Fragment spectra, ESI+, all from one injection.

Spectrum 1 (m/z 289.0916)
81.0336; 7 <C5H5O+>
85.0291; 8 <C4H5O2+>
95.0134; 4 <C5H3O2+>
97.0281; 7 <C5H5O2+>
99.0432; 9 <C5H7O2+>
109.0278; 39 <C6H5O2+>
111.0417; 3
113.0221; 4 <C5H5O3+>
115.0363; 3
123.0440; 3
125.0252; 4
127.0387; 100 <C6H7O3+>
128.0414; 6
139.0336; 2
141.0168; 10
143.0341; 3
147.0446; 2
151.0377; 3
163.0380; 3
169.0488; 2
201.0386; 2
Call: Composition C12H17O8+; not identified further. tR 0.3 min.

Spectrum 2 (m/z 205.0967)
91.0540; 5 <C7H7+>
115.0538; 15 <C9H7+>
117.0251; 3
117.0577; 13 <C8H7N+•>
118.0645; 70 <C8H8N+ (*c1c[nH]c2ccccc12)>
119.0676; 6
128.0498; 4
130.0647; 19 <C9H8N+ indolylmethyl (quinolinium)>
130.0904; 3
132.0808; 21 <C9H10N+ (*Cc1c[nH]c2ccccc12)>
142.0647; 22 <C10H8N+>
143.0723; 39 <C10H9N+•>
144.0454; 6
144.0799; 43 <C10H10N+>
145.0807; 3
146.0597; 100 <C9H8NO+>
147.0607; 6
155.0624; 4
159.0933; 16
170.0601; 21 <C11H8NO+>
171.0652; 3
188.0706; 20 <C11H10NO2+>
Call: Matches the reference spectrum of Tryptophan. Formula C11H12N2O2, ion [M+H]+, structure NC(Cc1c[nH]c2ccccc12)C(=O)O. No standard was run, so an isomer is possible. Compound class: Organoheterocyclic compounds > Indoles and derivatives. tR 0.8 min.

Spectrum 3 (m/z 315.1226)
105.0340; 27 <C7H5O+>
116.0718; 2
131.0002; 5
149.0155; 7
149.0599; 100 <C9H9O2+>
150.0644; 12
167.0207; 4
175.0273; 3
213.1242; 2
214.1315; 3
239.0403; 3
Call: [M+H]+ of C18H18O5: Diethylene glycol dibenzoate, O=C(OCCOCCOC(=O)c1ccccc1)c1ccccc1, or an isomer much like it. tR 1.1 min.
Candidates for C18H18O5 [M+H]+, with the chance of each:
  Diethylene glycol dibenzoate, O=C(OCCOCCOC(=O)c1ccccc1)c1ccccc1 (0.41)
  something else (0.59)

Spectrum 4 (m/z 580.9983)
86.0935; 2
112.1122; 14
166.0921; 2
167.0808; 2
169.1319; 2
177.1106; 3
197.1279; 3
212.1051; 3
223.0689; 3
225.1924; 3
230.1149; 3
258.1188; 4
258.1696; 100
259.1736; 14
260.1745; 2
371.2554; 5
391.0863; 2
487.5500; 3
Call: No annotation. tR 4.9 min.

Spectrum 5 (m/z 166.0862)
77.0396; 3
79.0553; 4
91.0541; 6 <C7H7+ benzyl/tropylium>
93.0695; 5 <C7H9+ (*Cc1ccccc1)>
95.0488; 4 <C6H7O+>
103.0541; 72 <C8H7+>
104.0578; 5
105.0446; 10
107.0486; 2
120.0806; 100 <C8H10N+ phenylalanine immonium>
121.0839; 7
Call: Neutral formula C9H11NO2 ([M+H]+); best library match Phenylalanine, SMILES NC(Cc1ccccc1)C(=O)O. Stereochemistry is not determined. Class: Carboxylic acids and derivatives. tR 0.5 min.

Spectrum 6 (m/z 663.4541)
363.1741; 2
365.1081; 5
383.1427; 7
439.2043; 27 <C26H32O4P+>
440.2104; 9
495.2661; 100 <C30H40O4P+>
496.2704; 28
497.2741; 3
551.3303; 82 <C34H48O4P+>
552.3317; 29
553.3312; 5
607.2950; 2
607.3919; 42 <C38H56O4P+>
608.3954; 19
609.3983; 5
663.4555; 22 <C42H64O4P+ (precursor)>
Call: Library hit: Tris(2,4-di-tert-butylphenyl)phosphate; C42H63O4P; [M+H]+; CC(C)(C)c1cc(C(C)(C)C)ccc1OP(=O)(Oc1ccc(C(C)(C)C)cc1C(C)(C)C)Oc1ccc(C(C)(C)C)cc1C(C)(C)C. Compound class: Organic acids and derivatives / Organic phosphoric acids and derivatives. tR 11.8 min.

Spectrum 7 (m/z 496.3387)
86.0957; 4 <C5H12N+>
104.1074; 23 <C5H14NO+>
124.9984; 6
184.0147; 2
184.0727; 100 <C5H15NO4P+>
185.0772; 5
313.2775; 3
478.3255; 5 <C24H49NO6P+>
479.3336; 2
496.3427; 20 <C24H51NO7P+ (precursor)>
Call: LPC 16:0, C24H50NO7P, [M+H]+; lysophosphatidylcholine by its class-specific fragments. Branching and the place of the chain on the backbone are not determined. tR 7.0 min.

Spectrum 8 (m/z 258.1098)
71.0743; 2
86.0965; 18 <C5H12N+>
97.0280; 5
98.9841; 12 <H4O4P+>
104.1067; 53 <C5H14NO+ choline>
124.9996; 100 <C2H6O4P+>
143.0095; 5
166.0621; 7 <C5H13NO3P+ (*P(=O)([O-])OCC[N+](C)(C)C)>
184.0733; 71 <C5H15NO4P+ phosphocholine head group>
185.0753; 4
258.1077; 7 <C8H21NO6P+ (precursor)>
Call: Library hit: Glycero-3-phosphocholine; C8H20NO6P; [M+H]+; C[N+](C)(C)CCOP(=O)([O-])OCC(O)CO. Belongs to Lipids and lipid-like molecules / Glycerophospholipids. tR 0.3 min.

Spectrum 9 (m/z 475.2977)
147.1155; 3
251.0466; 92 <C12H12O4P+>
252.0495; 10
307.1098; 100 <C16H20O4P+>
308.1133; 24
363.1718; 91 <C20H28O4P+>
364.1756; 24
365.1797; 4
419.2350; 9 <C24H36O4P+>
420.2400; 4
Call: Likely formula C28H43O4P ([M+H]+, ion C28H44O4P+). Class: Organic phosphoric acids and derivatives. tR 8.3 min.
Candidates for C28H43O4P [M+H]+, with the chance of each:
  bis(2,4-ditert-butylphenyl) hydrogen phosphate, CC(C)(C)c1ccc(OP(=O)(O)Oc2ccc(C(C)(C)C)cc2C(C)(C)C)c(C(C)(C)C)c1 (0.30)
  bis(2,6-ditert-butylphenyl) hydrogen phosphate, CC(C)(C)c1cccc(C(C)(C)C)c1OP(=O)(O)Oc1c(C(C)(C)C)cccc1C(C)(C)C (0.07)
  CC(C)(C)CC(C)(C)c1ccc(OP(=O)(O)Oc2ccc(C(C)(C)CC(C)(C)C)cc2)cc1 (0.04)
  bis(3,5-ditert-butylphenyl) hydrogen phosphate, CC(C)(C)c1cc(OP(=O)(O)Oc2cc(C(C)(C)C)cc(C(C)(C)C)c2)cc(C(C)(C)C)c1 (0.03)
  something else (0.56)

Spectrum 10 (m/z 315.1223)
105.0330; 36 <C7H5O+>
106.0343; 2
130.9996; 9
149.0116; 12
149.0594; 100 <C9H9O2+>
150.0616; 9
167.0244; 4
175.0265; 4
193.0374; 3
216.1205; 2
239.0434; 3
Call: [M+H]+ of C18H18O5: Diethylene glycol dibenzoate, O=C(OCCOCCOC(=O)c1ccccc1)c1ccccc1, or an isomer much like it. tR 1.7 min.
Candidates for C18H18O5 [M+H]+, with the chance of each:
  Diethylene glycol dibenzoate, O=C(OCCOCCOC(=O)c1ccccc1)c1ccccc1 (0.41)
  something else (0.59)

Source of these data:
Source given for the study: food metagenome
Acquired on: maXis
Study design: A survey of commercially available and homemade beverages (beer, wine, spirits, coffee, tea, milk, juices, soda, kombucha) profiled by untargeted LC-MS/MS for a global foodomics reference. Samples are different beverage types without designed replicates or interventions.
Preparation in this study: Standard global foodomics ethanol extraction; C18 reversed-phase UHPLC; Bruker maXis Impact QTOF, positive polarity LC-MS/MS.
Run details: method: C18 RP-UHPLC, positive mode, Bruker maXis Impact; beverage category: milk; material: yogurt drink; extract: ethanol extraction
Dataset: GFOP beverage
